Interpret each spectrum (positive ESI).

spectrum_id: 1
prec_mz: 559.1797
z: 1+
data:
  131.049: 7  # C9H7O+
  137.060: 7
  161.060: 6  # C10H9O2+
  185.058: 6  # C10H10NaO2+
  202.064: 8  # C12H10O3+•
  203.053: 34  # C6H12NaO6+
  351.113: 8
  365.122: 7  # C16H22NaO8+ (C10H10O4 lost)
  397.127: 14  # C20H22NaO7+ (C6H10O5 lost)
  559.180: 100  # precursor
Interpretation: C26H32NaO12+; most likely C26H32O12 as [M+Na]+. No structure assigned. Estimated probability 0.96. RT = 3.5 min

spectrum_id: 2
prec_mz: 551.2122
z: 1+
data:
  105.071: 12  # C8H9+
  131.050: 4  # C9H7O+
  133.066: 28  # C9H9O+
  161.061: 100  # C10H9O2+
  162.064: 12
  163.076: 7  # C10H11O2+
  191.071: 37  # C11H11O3+
  192.075: 3
  193.087: 22  # C11H13O3+
Interpretation: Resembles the [M+H-H2O]+ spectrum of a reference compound (COc1ccc(C(OC2OC(CO)C(O)C(O)C2O)C(CO)Oc2ccc(C=CCO)cc2OC)cc1O, m/z 521.2017); the precursor differs by +CH2O. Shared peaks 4, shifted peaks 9. That gives C27H35O12+. RT = 3.6 min

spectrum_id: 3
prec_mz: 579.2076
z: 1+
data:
  161.061: 29  # C10H9O2+
  167.071: 100  # C9H11O3+
  173.060: 25  # C11H9O2+
  181.050: 20  # C9H9O4+
  233.082: 19  # C13H13O4+
  235.097: 14  # C13H15O4+
  387.145: 40  # C21H23O7+ (C7H12O6 lost)
  417.155: 81  # C22H25O8+ (C6H10O5 lost)
  418.159: 18
  579.204: 15  # precursor
Interpretation: Composition C28H35O13+; not identified further. Likely class: Lignan glycosides. Estimated probability 1.00. RT = 3.7 min.
Possible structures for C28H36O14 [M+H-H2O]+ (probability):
- COc1cc(C2OCC3(OC4OC(CO)C(O)C(O)C4O)C(c4cc(OC)c(O)c(OC)c4)OCC23)cc(OC)c1O (0.15)
- something else (0.85)

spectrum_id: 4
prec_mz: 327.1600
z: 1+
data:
  103.055: 11  # C8H7+
  121.066: 7  # C8H9O+
  122.038: 7
  131.049: 17  # C9H7O+ (C11H16O3 lost)
  133.065: 17  # C9H9O+ (C11H14O3 lost)
  135.082: 9  # C9H11O+ (C11H12O3 lost)
  137.061: 100
  138.064: 7
  151.075: 19  # C9H11O2+ (C11H12O2 lost)
  163.076: 38  # C10H11O2+ (C10H12O2 lost)
Interpretation: Composition C20H23O4+; not identified further. Estimated probability 1.00. RT = 3.7 min.
Possible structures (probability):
- Secoisolariciresinol, COc1cc(CC(CO)C(CO)Cc2ccc(O)c(OC)c2)ccc1O as [M+H-2H2O]+ (0.30)
- COc1ccc2c(c1)CC(C1COc3ccc(OC)cc3C1)CO2 as [M+H]+ (0.03)
- something else (0.67)

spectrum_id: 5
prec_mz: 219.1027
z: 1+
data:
  128.063: 38  # C10H8+•
  129.071: 69  # C10H9+ (C3H6O3 lost)
  131.087: 36  # C10H11+ (C3H4O3 lost)
  141.071: 44  # C11H9+ (C2H6O3 lost)
  145.065: 35  # C10H9O+ (C3H6O2 lost)
  157.065: 32  # C11H9O+ (C2H6O2 lost)
  158.073: 64  # C11H10O+•
  174.068: 100  # C11H10O2+•
  186.069: 31  # C12H10O2+•
  189.091: 32  # C12H13O2+ (CH2O lost)
Interpretation: Composition C13H15O3+; not identified further. Estimated probability 1.00. RT = 3.7 min

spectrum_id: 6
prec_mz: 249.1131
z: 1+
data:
  128.063: 46  # C10H8+•
  129.071: 90  # C10H9+ (C4H8O4 lost)
  141.070: 69  # C11H9+ (C3H8O4 lost)
  144.058: 69  # C10H8O+•
  145.064: 47
  157.065: 56  # C11H9O+ (C3H8O3 lost)
  159.081: 100  # C11H11O+ (C3H6O3 lost)
  170.075: 55  # C12H10O+•
  187.075: 44  # C12H11O2+ (C2H6O2 lost)
  204.079: 64  # C12H12O3+•
Interpretation: Composition C14H17O4+; not identified further. Estimated probability 1.00. RT = 3.8 min

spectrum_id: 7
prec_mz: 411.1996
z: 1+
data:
  109.101: 4  # C8H13+
  121.065: 4  # C8H9O+
  147.047: 3
  163.042: 4
  175.074: 4  # C9H12NaO2+
  193.163: 7
  203.053: 68  # C6H12NaO6+
  204.059: 3
  231.135: 7
  411.198: 100  # precursor
Interpretation: C19H32NaO8+; most likely C19H32O8 as [M+Na]+. No structure assigned. Estimated probability 0.94. RT = 3.8 min

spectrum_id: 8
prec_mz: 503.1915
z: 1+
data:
  137.061: 100
  161.061: 25  # C10H9O2+
  175.076: 36  # C11H11O2+
  187.076: 18  # C12H11O2+
  199.077: 13  # C13H11O2+
  219.081: 12  # C16H11O+
  251.108: 41  # C17H15O2+
  279.103: 34  # C18H15O3+
  291.102: 18  # C19H15O3+
  311.129: 39  # C19H19O4+ (C7H12O6 lost)
Interpretation: Dehydrodiconiferyl alcohol 4-O-beta-D-glucopyranoside, C26H32O11, [M+H-H2O]+, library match (level 2). SMILES c1c(C2Oc3c(OC)cc(C=CCO)cc3C2CO)ccc(OC2OC(CO)C(O)C(O)C2O)c1OC Stereochemistry is not determined. Compound class: Phenylpropanoids and polyketides / 2-arylbenzofuran flavonoids. RT = 3.8 min

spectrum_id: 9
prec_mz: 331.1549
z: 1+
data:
  137.061: 100
  151.076: 53  # C9H11O2+ (C10H12O3 lost)
  195.081: 38  # C14H11O+ (C5H12O4 lost)
  221.097: 23  # C16H13O+ (C3H10O4 lost)
  225.092: 27  # C15H13O2+ (C4H10O3 lost)
  227.108: 48  # C15H15O2+ (C4H8O3 lost)
  253.087: 41  # C16H13O3+ (C3H10O2 lost)
  253.123: 34  # C17H17O2+ (C2H6O3 lost)
  255.102: 26  # C16H15O3+ (C3H8O2 lost)
  285.113: 22  # C17H17O4+ (C2H6O lost)
Interpretation: Composition C19H23O5+; not identified further. Estimated probability 1.00. RT = 3.8 min

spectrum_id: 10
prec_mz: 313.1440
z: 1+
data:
  129.071: 15  # C10H9+ (C9H12O4 lost)
  133.030: 13  # C8H5O2+ (C11H16O2 lost)
  137.061: 100
  151.076: 35  # C9H11O2+ (C10H10O2 lost)
  157.065: 19  # C11H9O+ (C8H12O3 lost)
  174.069: 16  # C11H10O2+•
  189.092: 31  # C12H13O2+ (C7H8O2 lost)
  191.085: 14
  219.081: 23  # C16H11O+ (C3H10O3 lost)
  251.107: 16  # C17H15O2+ (C2H6O2 lost)
Interpretation: Composition C19H21O4+; not identified further. Estimated probability 0.99. RT = 3.8 min

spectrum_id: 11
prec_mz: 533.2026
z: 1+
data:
  161.061: 15  # C10H9O2+
  167.071: 100  # C9H11O3+
  175.076: 21  # C11H11O2+
  187.076: 31  # C12H11O2+
  191.070: 10  # C11H11O3+
  199.076: 9  # C13H11O2+
  281.118: 20  # C18H17O3+
  309.113: 19  # C19H17O4+
  321.114: 13  # C20H17O4+
  341.139: 19  # C20H21O5+ (C7H12O6 lost)
Interpretation: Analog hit: Dehydrodiconiferyl alcohol 4-O-beta-D-glucopyranoside | COc1cc(C2Oc3c(OC)cc(C=CCO)cc3C2CO)ccc1OC1OC(CO)C(O)C(O)C1O | [M+H-H2O]+ | delta +30.0106 | +CH2O. 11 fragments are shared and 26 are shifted. Ion formula C27H33O11+. RT = 3.9 min

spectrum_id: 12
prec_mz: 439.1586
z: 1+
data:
  127.040: 10  # C6H7O3+
  245.068: 14  # C10H13O7+ (C9H15NaO3 lost)
  287.039: 18
  289.054: 45  # C9H14NaO9+ (C10H14O lost)
  353.158: 43  # C16H26NaO7+ (C3H2O3 lost)
  354.161: 13
  395.170: 80  # C18H28NaO8+ (CO2 lost)
  396.175: 10
  397.179: 12
  439.157: 100  # precursor
Interpretation: C19H28NaO10+; most likely C19H28O10 as [M+Na]+. No structure assigned. Estimated probability 0.95. RT = 3.9 min

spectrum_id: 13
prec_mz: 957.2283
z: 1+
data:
  317.067: 100  # C16H13O7+
  318.070: 18
  479.119: 22  # C22H23O12+
  480.122: 5
Interpretation: Composition C44H45O24+; not identified further. Likely class: Flavonoids. Estimated probability 0.97. RT = 3.9 min.
Possible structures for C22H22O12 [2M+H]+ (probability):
- Isorhamnetin-3-O-glucoside, COc1cc(-c2oc3cc(O)cc(O)c3c(=O)c2OC2OC(CO)C(O)C(O)C2O)ccc1O (0.09)
- Rhamnetin 3-galactoside, COc1cc(O)c2c(=O)c(OC3OC(CO)C(O)C(O)C3O)c(-c3ccc(O)c(O)c3)oc2c1 (0.05)
- something else (0.86)

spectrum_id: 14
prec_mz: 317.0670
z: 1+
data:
  168.006: 17  # C7H4O5+•
  302.044: 100  # C15H10O7+•
  303.048: 11
  317.067: 26  # precursor
Interpretation: Putatively 6-Methoxyluteolin (C16H12O7, [M+H]+): COc1c(O)cc2oc(-c3ccc(O)c(O)c3)cc(=O)c2c1O The isomer 3-O-methylquercetin (COc1c(-c2ccc(O)c(O)c2)oc2cc(O)cc(O)c2c1=O) fits about as well. Belongs to Phenylpropanoids and polyketides > Flavonoids. Co-elutes with scan 13, which gives this ion as a fragment: possibly formed in the source. RT = 4.0 min

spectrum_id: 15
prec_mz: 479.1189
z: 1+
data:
  302.043: 35  # C15H10O7+•
  303.046: 6
  317.066: 100  # C16H13O7+ (C6H10O5 lost)
  318.070: 19
Interpretation: Composition C22H23O12+; not identified further. Likely class: Flavonoids. Estimated probability 1.00. RT = 4.0 min

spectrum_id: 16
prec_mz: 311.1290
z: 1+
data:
  137.061: 81
  190.078: 24  # C15H10+•
  191.085: 78  # C15H11+ (C4H8O4 lost)
  218.073: 26  # C16H10O+•
  219.081: 93  # C16H11O+ (C3H8O3 lost)
  220.087: 32
  236.082: 26
  247.075: 25
  251.108: 100  # C17H15O2+ (C2H4O2 lost)
  279.102: 25  # C18H15O3+ (CH4O lost)
Interpretation: Composition C19H19O4+; not identified further. Estimated probability 1.00. RT = 4.0 min

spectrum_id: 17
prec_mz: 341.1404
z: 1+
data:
  137.061: 100
  175.076: 26  # C11H11O2+ (C9H10O3 lost)
  187.077: 14  # C12H11O2+ (C8H10O3 lost)
  191.087: 16  # C15H11+ (C5H10O5 lost)
  203.087: 16  # C16H11+ (C4H10O5 lost)
  219.080: 36  # C16H11O+ (C4H10O4 lost)
  231.082: 19  # C17H11O+ (C3H10O4 lost)
  247.076: 14  # C17H11O2+ (C3H10O3 lost)
  248.083: 21  # C17H12O2+•
  251.107: 44  # C17H15O2+ (C3H6O3 lost)
Interpretation: Composition C20H21O5+; not identified further. Estimated probability 1.00. RT = 4.0 min

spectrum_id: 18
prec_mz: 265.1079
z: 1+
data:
  115.055: 30  # C9H7+ (C5H10O5 lost)
  117.070: 35  # C9H9+ (C5H8O5 lost)
  145.066: 100  # C10H9O+ (C4H8O4 lost)
  155.061: 28
  156.058: 34  # C11H8O+•
  173.061: 68  # C11H9O2+ (C3H8O3 lost)
  190.063: 85  # C11H10O3+•
  191.067: 10
  205.087: 11  # C12H13O3+ (C2H4O2 lost)
  217.086: 35  # C13H13O3+ (CH4O2 lost)
Interpretation: Composition C14H17O5+; not identified further. Estimated probability 0.97. RT = 4.1 min.
Possible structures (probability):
- COC(=O)C=CC=Cc1cc(OC)c(O)c(OC)c1 as [M+H]+ (0.06)
- COc1cc(C2OCC3C(O)OCC23)cc(OC)c1O as [M+H-H2O]+ (0.05)
- something else (0.89)

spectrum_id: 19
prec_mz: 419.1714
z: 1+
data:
  145.066: 34  # C10H9O+
  167.071: 41  # C9H11O3+
  173.061: 100  # C11H9O2+
  174.064: 15
  190.064: 35  # C11H10O3+•
  203.071: 15  # C12H11O3+
  205.087: 81  # C12H13O3+
  217.087: 64  # C13H13O3+
  315.088: 18  # C17H15O6+ (C5H12O2 lost)
  330.111: 14  # C18H18O6+•
Interpretation: syringaresinol, C22H26O8, [M+H]+, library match (level 2). SMILES COc1cc(C2OCC3C(c4cc(OC)c(O)c(OC)c4)OCC23)cc(OC)c1O. Compound class: Lignans, neolignans and related compounds > Furanoid lignans. RT = 4.1 min

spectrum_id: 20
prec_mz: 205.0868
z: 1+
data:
  91.055: 17  # C7H7+ (C5H6O3 lost)
  102.048: 19  # C8H6+•
  115.055: 100  # C9H7+ (C3H6O3 lost)
  117.071: 21  # C9H9+ (C3H4O3 lost)
  130.042: 20  # C9H6O+•
  145.065: 43  # C10H9O+ (C2H4O2 lost)
  147.047: 16
  155.061: 22
  175.039: 18
  203.065: 31
Interpretation: Composition C12H13O3+; not identified further. Estimated probability 1.00. RT = 4.1 min

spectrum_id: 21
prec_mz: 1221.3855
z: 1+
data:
  195.031: 6  # C9H7O5+
  301.071: 10  # C16H13O6+
  303.088: 100  # C16H15O6+
  304.091: 18
  345.098: 11  # C18H17O7+
  369.097: 6  # C20H17O7+
  413.124: 14  # C22H21O8+
  431.135: 13  # C22H23O9+
  449.145: 21  # C22H25O10+
  465.139: 14  # C22H25O11+
Interpretation: Composition C56H69O30+; not identified further. Likely class: Flavonoids. Estimated probability 1.00. RT = 4.1 min.
Possible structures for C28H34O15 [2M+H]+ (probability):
- Hesperidin, COc1ccc(C2CC(=O)c3c(O)cc(OC4OC(COC5OC(C)C(O)C(O)C5O)C(O)C(O)C4O)cc3O2)cc1O (0.24)
- Neohesperidin, COc1ccc(C2CC(=O)c3c(O)cc(OC4OC(CO)C(O)C(O)C4OC4OC(C)C(O)C(O)C4O)cc3O2)cc1O (0.15)
- something else (0.61)

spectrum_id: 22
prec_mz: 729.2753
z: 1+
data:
  153.056: 46  # C8H9O3+
  167.072: 24  # C9H11O3+
  307.098: 41  # C19H15O4+
  308.103: 12
  309.112: 12  # C19H17O4+
  339.123: 100  # C20H19O5+
  340.128: 18
  341.139: 17  # C20H21O5+
  351.124: 25  # C21H19O5+
  352.130: 10
Interpretation: Composition C37H45O15+; not identified further. Estimated probability 0.92. RT = 4.2 min

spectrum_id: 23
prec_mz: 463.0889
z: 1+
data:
  286.048: 10
  287.056: 100  # C15H11O6+ (C6H8O6 lost)
  288.060: 18
  301.072: 25  # C16H13O6+ (C5H6O6 lost)
  302.075: 5
  463.088: 6  # precursor
Interpretation: Composition C21H19O12+; not identified further. Likely class: Flavonoids. Estimated probability 0.99. RT = 4.2 min.
Possible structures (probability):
- O=C(O)C1OC(Oc2cc3c(O)cc(O)cc3[o+]c2-c2ccc(O)c(O)c2)C(O)C(O)C1O as [M]+ (0.10)
- O=C(O)C1OC(Oc2cc(O)c3cc(O)c(-c4ccc(O)c(O)c4)[o+]c3c2)C(O)C(O)C1O as [M]+ (0.05)
- Luteolin 7-glucuronide, O=C(O)C1OC(Oc2cc(O)c3c(=O)cc(-c4ccc(O)c(O)c4)oc3c2)C(O)C(O)C1O as [M+H]+ (0.04)
- something else (0.81)

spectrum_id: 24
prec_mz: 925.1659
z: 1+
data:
  287.057: 25  # C15H11O6+
  288.060: 5
  301.072: 5  # C16H13O6+
  463.088: 100  # C21H19O12+
  464.092: 24
  465.093: 5
Interpretation: Composition C42H37O24+; not identified further. Likely class: Flavonoids. Estimated probability 0.98. RT = 4.2 min

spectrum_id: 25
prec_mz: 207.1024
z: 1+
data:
  105.071: 14  # C8H9+ (C4H6O3 lost)
  115.055: 11  # C9H7+ (C3H8O3 lost)
  131.050: 12  # C9H7O+ (C3H8O2 lost)
  133.065: 41  # C9H9O+ (C3H6O2 lost)
  149.061: 14  # C9H9O2+ (C3H6O lost)
  161.061: 100  # C10H9O2+ (C2H6O lost)
  162.064: 13
  175.076: 10  # C11H11O2+ (CH4O lost)
  176.084: 52  # C11H12O2+•
  177.056: 13  # C10H9O3+ (C2H6 lost)
Interpretation: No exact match. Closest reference: 3,4,5-Trimethoxycinnamic acid, COc1cc(C=CC(=O)O)cc(OC)c1OC ([M+H-H2O]+ 221.0808), shifted by -13.9793 (+H2 -O). 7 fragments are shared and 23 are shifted. Ion formula C12H15O3+. Treat the relationship as a lead only. RT = 4.2 min

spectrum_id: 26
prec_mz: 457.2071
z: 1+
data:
  107.087: 18  # C8H11+
  121.103: 17  # C9H13+
  133.102: 100  # C10H13+
  135.081: 16  # C9H11O+
  137.097: 85  # C9H13O+
  138.100: 11
  149.133: 24  # C11H17+
  173.134: 11  # C13H17+
  177.164: 32  # C13H21+
  191.144: 34  # C13H19O+
Interpretation: C22H33O10+; most likely C22H32O10 as [M+H]+. No structure assigned. Likely class: Fatty Acyls. Estimated probability 0.93. RT = 4.2 min.
Possible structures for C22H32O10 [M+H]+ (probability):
- CC1=CC(=O)CC(C)(C)C1C=CC(C)OC1OC(COC(=O)CC(=O)O)C(O)C(O)C1O (in silico) (0.21)
- something else (0.79)

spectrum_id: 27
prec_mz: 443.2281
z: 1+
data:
  95.087: 40
  107.087: 24  # C8H11+
  119.088: 15
  121.102: 70  # C9H13+
  127.040: 30  # C6H7O3+
  135.118: 69  # C10H15+
  145.052: 16
  177.165: 100  # C13H21+
  231.052: 20  # C9H11O7+
  441.173: 29
Interpretation: Composition C22H35O9+; not identified further. Another ion of the same compound would help confirm this. Estimated probability 0.95. RT = 4.3 min

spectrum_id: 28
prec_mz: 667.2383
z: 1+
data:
  103.055: 10  # C8H7+
  105.071: 8  # C8H9+
  131.050: 100  # C9H7O+
  132.054: 10
  133.065: 19  # C9H9O+
  147.045: 62  # C9H7O2+
  148.048: 6
  161.061: 61  # C10H9O2+
  163.077: 34  # C10H11O2+
  307.095: 6
Interpretation: Composition C35H39O13+; not identified further. Estimated probability 0.98. RT = 4.3 min

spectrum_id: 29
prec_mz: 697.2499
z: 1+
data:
  103.056: 14
  131.051: 100  # C9H7O+
  132.054: 13
  137.062: 19
  145.030: 16  # C9H5O2+
  161.061: 69  # C10H9O2+
  163.040: 12  # C9H7O3+
  163.077: 41  # C10H11O2+
  177.055: 90  # C10H9O3+
  309.113: 10  # C19H17O4+
Interpretation: Composition C36H41O14+; not identified further. Estimated probability 0.99. RT = 4.4 min

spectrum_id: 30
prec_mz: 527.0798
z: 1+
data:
  177.056: 13  # C10H9O3+
  241.033: 31  # C8H10NaO7+
  287.055: 100
  288.059: 12
  291.268: 14
  309.039: 83  # C15H10NaO6+
  325.004: 23
  343.012: 20
  361.025: 34
  379.038: 24
Interpretation: C23H20NaO13+; most likely C23H20O13 as [M+Na]+. No structure assigned. Likely class: Flavonoids. Estimated probability 0.94. RT = 4.4 min

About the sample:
Source given for the study: Homo sapiens
Acquired on: maXis
Method: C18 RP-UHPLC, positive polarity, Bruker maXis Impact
Extract: ethanol
Material: rosemary
Title: CIAO C18-LC-MS/MS Positive Polarity
